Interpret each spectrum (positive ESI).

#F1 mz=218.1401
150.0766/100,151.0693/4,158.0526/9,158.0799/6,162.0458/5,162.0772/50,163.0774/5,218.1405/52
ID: C11H16N5+; most likely C11H15N5 as [M+H]+. No structure assigned. Observed at 2.0 min.
Ranked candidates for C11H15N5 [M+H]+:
9-methyl-N-(3-methylbut-2-enyl)purin-6-amine, CC(C)=CCNc1ncnc2c1ncn2C: 0.50
CC(C)=CCNc1ncnc2c1cnn2C: 0.07
7-methyl-N-(3-methylbut-2-enyl)purin-6-amine, CC(C)=CCNc1ncnc2ncn(C)c12: 0.07
not listed: 0.36
Assigned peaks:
150.0766 = C6H8N5+ loss of C5H8
162.0772 = C7H8N5+ loss of C4H8
218.1405 = C11H16N5+ precursor

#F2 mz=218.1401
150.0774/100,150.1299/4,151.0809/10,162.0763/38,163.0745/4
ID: C11H16N5+; most likely C11H15N5 as [M+H]+. No structure assigned. Observed at 2.0 min.
Ranked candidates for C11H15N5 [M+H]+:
9-methyl-N-(3-methylbut-2-enyl)purin-6-amine, CC(C)=CCNc1ncnc2c1ncn2C: 0.26
N-methyl-N-(3-methylbut-2-enyl)-7H-purin-6-amine, CC(C)=CCN(C)c1ncnc2nc[nH]c12: 0.11
CC(C)=CCNc1ncnc2c1cnn2C: 0.08
7-methyl-N-(3-methylbut-2-enyl)purin-6-amine, CC(C)=CCNc1ncnc2ncn(C)c12: 0.07
not listed: 0.48
Assigned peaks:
150.0774 = C6H8N5+ loss of C5H8
162.0763 = C7H8N5+ loss of C4H8

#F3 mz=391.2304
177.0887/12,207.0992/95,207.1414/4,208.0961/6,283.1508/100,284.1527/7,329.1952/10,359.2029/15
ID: C15H30N6O6, seen as [M+H]+. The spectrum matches Hexa(methoxymethyl)melamine, COCN(COC)c1nc(N(COC)COC)nc(N(COC)COC)n1 (MSI level 2). Stereochemistry is not determined. Compound class: Organic nitrogen compounds > Organonitrogen compounds. Observed at 2.7 min.
Assigned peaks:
177.0887 = C7H9N6+
207.0992 = C8H11N6O+ loss of C7H20O5
283.1508 = C13H21N3O4+•
359.2029 = C14H27N6O5+ loss of CH4O

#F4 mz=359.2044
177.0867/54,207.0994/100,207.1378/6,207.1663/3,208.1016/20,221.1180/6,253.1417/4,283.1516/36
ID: Composition C14H27N6O5+; not identified further. Class: Organonitrogen compounds. Observed at 2.8 min.
Ranked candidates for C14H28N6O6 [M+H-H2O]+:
COCN(CO)c1nc(N(COC)COC)nc(N(COC)COC)n1: 0.30
not listed: 0.70
Assigned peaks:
207.0994 = C10H13N3O2+•
283.1516 = C11H19N6O3+ loss of C3H8O2

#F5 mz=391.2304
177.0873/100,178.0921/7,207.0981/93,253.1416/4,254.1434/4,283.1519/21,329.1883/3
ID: Hexa(methoxymethyl)melamine, C15H30N6O6, [M+H]+, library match (level 2). SMILES n1c(N(COC)COC)nc(N(COC)COC)nc1N(COC)COC. Compound class: Organic nitrogen compounds / Organonitrogen compounds. Observed at 2.8 min.
Assigned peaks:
283.1519 = C13H21N3O4+•

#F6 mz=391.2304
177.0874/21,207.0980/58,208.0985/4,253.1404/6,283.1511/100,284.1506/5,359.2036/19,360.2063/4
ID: [M+H]+ of Hexa(methoxymethyl)melamine (C15H30N6O6); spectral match. COCN(COC)c1nc(N(COC)COC)nc(N(COC)COC)n1 No standard was run, so an isomer is possible. Class: Organic nitrogen compounds > Organonitrogen compounds. Observed at 2.8 min.
Assigned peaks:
253.1404 = C9H21N2O6+ loss of C6H10N4
283.1511 = C13H21N3O4+•
359.2036 = C14H27N6O5+ loss of CH4O

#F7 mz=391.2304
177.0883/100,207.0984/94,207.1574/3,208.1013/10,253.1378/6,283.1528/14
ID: Hexa(methoxymethyl)melamine, C15H30N6O6, [M+H]+, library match (level 2). SMILES COCN(COC)c1nc(N(COC)COC)nc(N(COC)COC)n1 No standard was run, so an isomer is possible. Belongs to Organic nitrogen compounds > Organonitrogen compounds. Observed at 2.8 min.
Assigned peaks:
177.0883 = C7H9N6+
253.1378 = C9H21N2O6+ loss of C6H10N4
283.1528 = C13H21N3O4+•

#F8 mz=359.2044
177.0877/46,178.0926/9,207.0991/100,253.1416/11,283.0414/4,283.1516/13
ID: Composition C14H27N6O5+; not identified further. Class: Organonitrogen compounds. Observed at 2.8 min.
Ranked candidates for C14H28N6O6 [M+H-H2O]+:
COCN(CO)c1nc(N(COC)COC)nc(N(COC)COC)n1: 0.30
not listed: 0.70
Assigned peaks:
207.0991 = C10H13N3O2+•
283.1516 = C11H19N6O3+ loss of C3H8O2

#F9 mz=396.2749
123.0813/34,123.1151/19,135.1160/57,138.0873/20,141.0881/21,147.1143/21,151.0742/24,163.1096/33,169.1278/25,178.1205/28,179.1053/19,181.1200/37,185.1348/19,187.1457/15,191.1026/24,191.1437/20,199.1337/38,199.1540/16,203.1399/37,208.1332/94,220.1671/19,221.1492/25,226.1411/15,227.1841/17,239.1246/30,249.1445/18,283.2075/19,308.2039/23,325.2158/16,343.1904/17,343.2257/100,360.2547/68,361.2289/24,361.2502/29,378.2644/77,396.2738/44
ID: Composition C22H38NO5+; not identified further. Observed at 2.9 min.
Assigned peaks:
123.0813 = C8H11O+
135.1160 = C10H15+
151.0742 = C9H11O2+
179.1053 = C11H15O2+
191.1437 = C13H19O+
199.1337 = C11H19O3+ loss of C11H19NO2
208.1332 = C12H18NO2+ loss of C10H20O3
325.2158 = C22H29O2+ loss of H9NO3
343.2257 = C22H31O3+ loss of 2 H2O + NH3
360.2547 = C22H34NO3+ loss of 2 H2O
378.2644 = C22H36NO4+ loss of H2O
396.2738 = C22H38NO5+ precursor

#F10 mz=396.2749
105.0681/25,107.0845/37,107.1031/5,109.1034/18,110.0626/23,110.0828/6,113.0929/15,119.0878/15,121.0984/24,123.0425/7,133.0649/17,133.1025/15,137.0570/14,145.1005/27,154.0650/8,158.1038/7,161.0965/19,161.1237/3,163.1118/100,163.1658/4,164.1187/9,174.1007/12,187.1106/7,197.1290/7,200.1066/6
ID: Composition C22H38NO5+; not identified further. Observed at 2.9 min.
Assigned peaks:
107.0845 = C8H11+
133.0649 = C9H9O+
145.1005 = C11H13+
154.0650 = C11H8N+
161.0965 = C11H13O+
163.1118 = C11H15O+
187.1106 = C13H15O+
200.1066 = C13H14NO+ loss of C9H24O4

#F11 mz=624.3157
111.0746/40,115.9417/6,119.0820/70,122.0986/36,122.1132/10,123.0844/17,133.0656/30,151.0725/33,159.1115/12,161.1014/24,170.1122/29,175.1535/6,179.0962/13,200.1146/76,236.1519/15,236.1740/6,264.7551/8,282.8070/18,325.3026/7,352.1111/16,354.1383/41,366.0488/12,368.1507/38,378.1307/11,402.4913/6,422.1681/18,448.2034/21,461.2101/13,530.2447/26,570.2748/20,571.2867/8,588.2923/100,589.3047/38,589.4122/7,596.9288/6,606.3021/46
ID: Formula C34H40F3N5O3 ([M+H]+), rings plus double bonds: 16. No structure assigned. Observed at 3.2 min.
Assigned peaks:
119.0820 = C4H11N2O2+
122.0986 = C5H13FNO+
151.0725 = C7H10F3+
179.0962 = C10H12FN2+
366.0488 = C19H7F3N3O2+
530.2447 = C31H32F2N4O2+•
570.2748 = C34H36F2N4O2+•
588.2923 = C34H37F3N5O+ loss of 2 H2O
589.3047 = C34H38F3N5O+•
606.3021 = C34H39F3N5O2+ loss of H2O

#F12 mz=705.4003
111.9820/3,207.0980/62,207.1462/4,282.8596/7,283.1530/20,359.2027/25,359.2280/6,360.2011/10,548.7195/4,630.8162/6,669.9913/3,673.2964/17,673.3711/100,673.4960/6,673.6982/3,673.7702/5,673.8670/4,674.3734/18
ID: No annotation. Observed at 3.7 min.

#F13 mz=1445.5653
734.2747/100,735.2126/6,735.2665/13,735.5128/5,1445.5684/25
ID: No annotation. Observed at 3.9 min.

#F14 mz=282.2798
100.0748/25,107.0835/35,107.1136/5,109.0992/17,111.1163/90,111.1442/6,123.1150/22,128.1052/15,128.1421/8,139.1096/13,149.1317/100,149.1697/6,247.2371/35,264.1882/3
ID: Composition C18H36NO+; not identified further. Observed at 5.3 min.
Assigned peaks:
100.0748 = C5H10NO+ loss of C13H26
111.1163 = C8H15+ loss of C10H21NO
128.1421 = C8H18N+ loss of C10H18O
149.1317 = C11H17+ loss of C7H19NO

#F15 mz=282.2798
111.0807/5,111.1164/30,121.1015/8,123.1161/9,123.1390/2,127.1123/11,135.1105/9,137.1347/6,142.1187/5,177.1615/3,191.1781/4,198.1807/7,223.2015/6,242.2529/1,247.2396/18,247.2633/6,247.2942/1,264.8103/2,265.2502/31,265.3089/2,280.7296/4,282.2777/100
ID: Composition C18H36NO+; not identified further. Observed at 5.3 min.
Assigned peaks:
111.0807 = C7H11O+ loss of C11H25N
111.1164 = C8H15+ loss of C10H21NO
121.1015 = C9H13+ loss of C9H23NO
123.1161 = C9H15+ loss of C9H21NO
127.1123 = C8H15O+ loss of C10H21N
265.2502 = C18H33O+ loss of NH3
282.2777 = C18H36NO+ precursor

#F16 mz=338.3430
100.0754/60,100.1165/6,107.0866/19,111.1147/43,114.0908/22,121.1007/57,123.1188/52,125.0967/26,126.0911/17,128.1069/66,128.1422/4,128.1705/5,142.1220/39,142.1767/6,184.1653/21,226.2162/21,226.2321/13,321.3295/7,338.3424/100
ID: Composition C22H44NO+; not identified further. Observed at 6.1 min.
Assigned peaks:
100.0754 = C5H10NO+
114.0908 = C6H12NO+
121.1007 = C9H13+
125.0967 = C8H13O+
126.0911 = C7H12NO+
128.1069 = C7H14NO+
128.1422 = C8H18N+
142.1220 = C8H16NO+ loss of C14H28
226.2162 = C14H28NO+ loss of C8H16
338.3424 = C22H44NO+ precursor

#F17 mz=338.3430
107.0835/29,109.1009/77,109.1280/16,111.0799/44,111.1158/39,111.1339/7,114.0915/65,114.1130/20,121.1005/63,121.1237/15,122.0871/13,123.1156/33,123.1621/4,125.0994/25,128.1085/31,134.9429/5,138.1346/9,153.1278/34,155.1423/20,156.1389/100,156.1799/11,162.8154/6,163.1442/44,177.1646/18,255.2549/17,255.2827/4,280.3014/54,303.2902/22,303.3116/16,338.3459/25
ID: [M+H]+ of FA 22:1 amide, C22H43NO. Observed at 6.2 min.
Assigned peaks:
109.1009 = C8H13+
111.0799 = C7H11O+
111.1158 = C8H15+
114.0915 = C6H12NO+
121.1005 = C9H13+
123.1156 = C9H15+
153.1278 = C10H17O+ loss of C12H27N
155.1423 = C10H19O+ loss of C12H25N
156.1389 = C9H18NO+ loss of C13H26
177.1646 = C13H21+ loss of C9H23NO
280.3014 = C19H38N+ loss of C3H6O

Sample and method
Species: Salinispora arenicola
Instrument: 6520 Quadrupole Time-of-Flight LC/MS
Setting: isolation site: Sea of Cortez
Extract: ethyl acetate
Strain: CNH_643
Time: day 7
Medium: A1 medium
Dataset: Salinispora chemotyping project
